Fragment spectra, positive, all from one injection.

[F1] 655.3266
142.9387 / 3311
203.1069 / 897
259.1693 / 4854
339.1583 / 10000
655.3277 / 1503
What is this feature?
Unassigned. RT 10.8 min.

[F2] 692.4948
85.1013 / 2367 C6H13+
87.0442 / 2050 C4H7O2+
89.0598 / 10000 C4H9O2+
121.0649 / 1697 C8H9O+
131.0704 / 752 C6H11O3+
133.0860 / 7158 C6H13O3+
147.0806 / 1031 C10H11O+
165.0913 / 1301 C10H13O2+
177.1125 / 1962 C8H17O4+
261.2212 / 2715
305.2471 / 3633 C20H33O2+
349.2742 / 638 C22H37O3+
376.2467 / 1069
675.4676 / 747 C36H67O11+ (loss of NH3)
What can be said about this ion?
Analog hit: Nonoxynol-9 | CCCCCCCCCc1ccc(OCCOCCOCCOCCOCCOCCOCCOCCOCCO)cc1 | [M+NH4]+ | delta +58.0419 | +C3H6O. Ion C36H70NO11+, neutral C36H66O11. The formula is firmer than the structure. RT 10.8 min.

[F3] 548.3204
188.1432 / 411 C13H18N+
207.1380 / 638 C13H19O2+
216.1389 / 750 C14H18NO+
234.1491 / 2422 C14H20NO2+
244.1336 / 408 C15H18NO2+
252.1599 / 512 C14H22NO3+
280.1540 / 482 C15H22NO4+
294.1693 / 681 C16H24NO4+
312.1805 / 650 C16H26NO5+
316.1525 / 414 C16H23NNaO4+
376.1743 / 729 C18H27NNaO6+ (loss of C10H20O2)
428.2775 / 543 C24H39NNaO4+ (loss of C4H8O4)
488.2987 / 2316 C26H43NNaO6+ (loss of C2H4O2)
548.3185 / 10000 C28H47NNaO8+ precursor
Annotation?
Ion C28H47NNaO8+, likely [M+Na]+ of C28H47NO8; structure open. Class: Carboxylic acids and derivatives. RT 10.8 min.

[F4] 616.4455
83.0857 / 1093 C6H11+
85.1013 / 6450 C6H13+
87.0264 / 662 C4H7S+
89.0598 / 10000 C4H9O2+
97.1012 / 659 C7H13+
99.1169 / 2325 C7H15+
113.1325 / 1370 C8H17+
133.0860 / 7432 C6H13O3+
169.1952 / 495 C12H25+
177.1123 / 2418 C8H17O4+
229.1987 / 3484 C14H29S+
283.1748 / 486 C12H27O7+
371.2281 / 5513 C16H35O9+
616.4453 / 423 C30H66NO9S+ precursor
Which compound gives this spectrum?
Formula only (level 4): C30H62O9S, [M+NH4]+. RT 10.8 min.

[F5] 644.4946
85.1013 / 2064 C6H13+
87.0442 / 841 C4H7O2+
89.0598 / 10000 C4H9O2+
97.1012 / 387 C7H13+
99.1169 / 392 C7H15+
117.0910 / 832 C6H13O2+
133.0860 / 6055 C6H13O3+
177.1123 / 2068 C8H17O4+
221.1386 / 310 C10H21O5+
257.2470 / 714 C16H33O2+
301.2737 / 353 C18H37O3+
447.3470 / 540
627.4693 / 561 C32H67O11+ (loss of NH3)
644.4884 / 352 C32H70NO11+ precursor
Identity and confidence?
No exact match. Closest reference: Polidocanol, CCCCCCCCCCCCOCCOCCOCCOCCOCCOCCOCCOCCOCCO ([M+NH4]+ 600.4681), shifted by +44.0262 (+C2H4O). That gives C32H66O11 ([M+NH4]+). The scaffold is a hypothesis. RT 10.8 min.

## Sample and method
Organism or sample type: Pseudo-nitzschia delicatissima
MS platform: Q-Exactive
Preparation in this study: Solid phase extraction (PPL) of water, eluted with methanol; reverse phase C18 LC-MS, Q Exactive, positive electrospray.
Extract: unfiltered
Material: culture dissolved organic matter
Dataset: Pseudonitzschia Metabolomes
Accession: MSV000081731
